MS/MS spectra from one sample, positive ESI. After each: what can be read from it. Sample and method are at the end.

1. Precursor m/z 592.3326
55.0547 75 C4H7+
69.0703 78 C5H9+
81.0701 78 C6H9+
83.0859 142 C6H11+
91.8904 97
97.1014 158 C7H13+
125.0598 79 C7H9O2+
125.0965 340 C8H13O+
143.0706 185 C7H11O3+
171.1017 180 C9H15O3+
175.0979 75
180.1022 222 C10H14NO2+
189.1125 276 C9H17O4+
199.0970 125 C10H15O4+
213.1125 192 C11H17O4+
227.1282 999 C12H19O4+
228.1315 110
303.1710 118
383.2033 92
387.2018 235 C19H31O8+
388.2063 80
415.2328 114 C21H35O8+
Assignment: Ion formula C28H50NO12+; adduct and structure open. RT = 4.5 min

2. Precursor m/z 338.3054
55.0548 68 C4H7+
72.0811 999 C4H10N+
73.0845 51
80.9480 42
82.9450 87
90.0184 35
90.9768 98
95.0855 44 C7H11+
128.0469 37
135.0031 129
180.0342 32
184.8891 64
209.0779 37
225.9713 38
239.2001 35
Assignment: Ion formula C21H40NO2+; adduct and structure open. RT = 6.9 min.
Candidates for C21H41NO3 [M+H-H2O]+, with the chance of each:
  N-Palmitoyl valine, CCCCCCCCCCCCCCCC(=O)NC(C(=O)O)C(C)C: 0.30
  other: 0.70

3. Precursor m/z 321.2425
71.0495 28
81.0701 27
151.1120 999 C10H15O+
152.1153 112
165.1274 31
303.2317 44 C20H31O2+ loss of H2O
321.2425 589 C20H33O3+ precursor
Assignment: Ion formula C20H33O3+; adduct and structure open. RT = 5.5 min

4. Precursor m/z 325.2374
69.0702 90
71.0859 228
81.0701 138 C6H9+
93.0700 85 C7H9+
95.0856 136 C7H11+
99.0806 154 C6H11O+
107.0858 63 C8H11+
109.0650 114 C7H9O+
109.1014 52 C8H13+
121.1015 54 C9H13+
139.1120 59 C9H15O+
165.1277 488 C11H17O+
166.1310 58
177.1276 56 C12H17O+
181.1588 144 C12H21O+
261.2216 148 C18H29O+ loss of CH2O2 + H2O
262.2251 52
279.2323 56 C18H31O2+ loss of CH2O2
289.2163 469 C19H29O2+ loss of 2 H2O
290.2201 78
307.2269 999 C19H31O3+ loss of H2O
308.2304 214
Assignment: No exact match. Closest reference: FA 18:2;O ([M+H]+ 297.2424), shifted by +27.9949 (+CO). So [M+H]+ of C19H32O4. Treat the relationship as a lead only. RT = 5.3 min

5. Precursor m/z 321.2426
55.0548 73 C4H7+
81.0702 57 C6H9+
90.9767 67
93.0703 42 C7H9+
95.0856 75 C7H11+
105.0698 54 C8H9+
107.0858 67 C8H11+
109.1015 91 C8H13+
135.1172 147 C10H15+
137.0965 102 C9H13O+
147.1175 75 C11H15+
149.0959 42 C10H13O+
151.1125 49 C10H15O+
163.1119 90 C11H15O+
199.1698 958 C12H23O2+
200.1734 63
257.2245 42
275.2371 259 C19H31O+ loss of CH2O2
276.2411 92
303.2321 999 C20H31O2+ loss of H2O
304.2353 243
321.2401 51 C20H33O3+ precursor
Assignment: Ion formula C20H33O3+; adduct and structure open. RT = 4.7 min

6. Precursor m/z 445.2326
72.0811 50
90.9768 78
91.8919 76
106.0865 57
106.9509 93
107.0899 42
119.0859 97 C9H11+
165.0912 429 C10H13O2+
166.0946 53
174.9381 41
177.0291 79 C4H11NaO4P+
179.0682 214 C8H12NaO3+
242.9262 71
249.9189 41
259.0339 191 C8H13NaO6P+
287.1027 44 C11H21NaO5P+
315.0966 197 C12H21NaO6P+
316.1030 40
333.1081 79 C12H23NaO7P+
389.1715 175 C16H31NaO7P+ loss of C4H8
390.1749 43
445.2327 999 C20H39NaO7P+ precursor
Assignment: Likely formula C20H39O7P ([M+Na]+, ion C20H39NaO7P+). RT = 6.2 min.
Candidates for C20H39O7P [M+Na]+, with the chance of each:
  dibutyl 2-dibutoxyphosphorylbutanedioate, CCCCOC(=O)CC(C(=O)OCCCC)P(=O)(OCCCC)OCCCC: 0.35
  CC(C)COC(=O)CC(C(=O)OCC(C)C)P(=O)(OCC(C)C)OCC(C)C (in silico): 0.04
  other: 0.61

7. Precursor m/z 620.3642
79.0546 112 C6H7+
83.0856 88 C6H11+
97.1013 338 C7H13+
107.0857 152 C8H11+
125.0963 496 C8H13O+
153.0910 161 C9H13O2+
171.1015 201 C9H15O3+
189.1126 282 C9H17O4+
227.1278 838 C12H19O4+
228.1314 129
245.1387 131 C12H21O5+
292.0768 136
294.1301 317
296.1445 158 C22H18N+
308.1448 999 C23H18N+
309.1470 191
397.2220 170 C21H33O7+
415.2325 211 C21H35O8+
416.2359 102
438.2082 419
439.2109 112
557.2457 155
Assignment: Ion formula C30H54NO12+; adduct and structure open. RT = 4.8 min

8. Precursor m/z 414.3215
57.0704 64 C4H9+
71.0860 137 C5H11+
85.1014 104 C6H13+
89.0597 308
91.0545 38
119.0857 999 C9H11+
120.0895 57
121.0650 185 C8H9O+
121.1015 40
123.0810 42 C8H11O+
123.1173 40
131.0862 38
133.0652 72 C9H9O+
133.0865 123
135.0810 111 C9H11O+
151.0758 106 C9H11O2+
165.0913 148 C10H13O2+
191.1072 43 C12H15O2+
271.1537 335 C14H23O5+
345.2374 435
346.2412 709
347.2441 71
Assignment: Likely formula C23H40O5 ([M+NH4]+, ion C23H44NO5+). RT = 5.9 min.
Candidates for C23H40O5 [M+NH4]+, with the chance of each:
  nonoxynol 4, CCCCCCCCCc1ccc(OCCOCCOCCOCCO)cc1: 0.06
  CCCCCCC(C)(C)c1ccc(OCCOCCOCCOCCO)cc1: 0.04
  other: 0.90

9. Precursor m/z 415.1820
64.9779 49
71.0859 37
74.0967 127 C4H12N+
80.9482 34
89.0598 98
90.9768 97
91.0540 34
119.0858 999 C9H11+
120.0892 119
133.0650 34
135.0808 173 C9H11O+
136.0398 46 C7H6NO2+
151.0969 43
220.9348 36
238.1029 235 C16H13FN+
239.1066 38
264.0827 38
280.1495 285 C19H19FN+
306.1290 408
307.1329 122
319.2843 65
415.1831 128 C26H24FN2O2+ precursor
Assignment: Likely formula C26H23FN2O2 ([M+H]+, ion C26H24FN2O2+). RT = 5.7 min.
Candidates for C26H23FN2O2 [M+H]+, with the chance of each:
  CC(C)c1[nH]c(-c2ccc(F)cc2)c(-c2ccccc2)c1C(=O)Nc1ccc(O)cc1: 0.10
  other: 0.90

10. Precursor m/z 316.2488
55.0548 161 C4H7+
67.0546 486 C5H7+
69.0702 430 C5H9+
81.0701 999 C6H9+
83.0857 362 C6H11+
85.0650 152 C5H9O+
93.0699 233 C7H9+
95.0855 878 C7H11+
97.1012 270 C7H13+
109.1014 505 C8H13+
119.0858 156 C9H11+
121.1014 265 C9H13+
123.0807 153 C8H11O+
123.1171 323 C9H15+
133.1016 168 C10H13+
135.1169 358 C10H15+
145.1016 140 C11H13+
147.1171 189 C11H15+
161.1326 175 C12H17+
179.1432 146
261.2207 148
279.2318 340
Assignment: Likely formula C17H30O4 ([M+NH4]+, ion C17H34NO4+). RT = 4.6 min

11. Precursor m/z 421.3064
67.0546 200 C5H7+
69.0703 110 C5H9+
70.0655 176 C4H8N+
72.0811 182 C4H10N+
81.0700 210 C6H9+
95.0857 117 C7H11+
109.1015 117 C8H13+
114.0916 999 C6H12NO+
115.0869 90 C5H11N2O+
119.0859 137 C9H11+
131.1182 367 C6H15N2O+
147.0806 217 C10H11O+
163.0755 81 C10H11O2+
175.0756 190 C11H11O2+
175.1121 88 C12H15O+
245.1906 159 C17H25O+
255.1743 218
273.1854 225 C18H25O2+
344.2588 195 C22H34NO2+ loss of C2H7NO2
403.2957 970 C24H39N2O3+ loss of H2O
404.2993 320
421.3057 94 C24H41N2O4+ precursor
Assignment: Likely formula C24H40N2O4 ([M+H]+, ion C24H41N2O4+). RT = 4.6 min

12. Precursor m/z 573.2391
79.0545 82 C6H7+
108.0445 77 C6H6NO+
201.0551 350 C12H9O3+
202.0582 196 C7H10N2O5+•
250.1027 999 C17H13FN+
251.1061 98
276.1187 79 C19H15FN+
286.1437 583 C17H20NO3+
287.1475 529
288.1499 111
290.1338 525 C20H17FN+
291.1381 83
292.1496 630 C20H19FN+
293.1534 183
316.1130 100
316.1497 130 C22H19FN+
318.1290 83
437.2644 109 C32H34F+
438.2077 273
439.2124 85
464.1875 204
573.2394 123 C33H34FN2O6+ precursor
Assignment: Likely formula C33H33FN2O6 ([M+H]+, ion C33H34FN2O6+). RT = 4.6 min.
Candidates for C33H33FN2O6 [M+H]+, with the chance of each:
  CC(C)c1c(C(=O)Nc2ccc(O)cc2)c(-c2ccccc2)c(-c2ccc(F)cc2)n1CCC(O)CC(=O)CC(=O)O (in silico): 0.07
  CC(C)c1c(C(=O)Nc2ccccc2O)c(-c2ccccc2)c(-c2ccc(F)cc2)n1CCC(=O)CC(O)CC(=O)O (in silico): 0.03
  other: 0.90

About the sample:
Source: Homo sapiens
Acquired on: Q Exactive
Study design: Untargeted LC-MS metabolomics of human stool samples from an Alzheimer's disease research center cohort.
Material: stool
Dataset: U19 Stanford ADRC Samples
Accession: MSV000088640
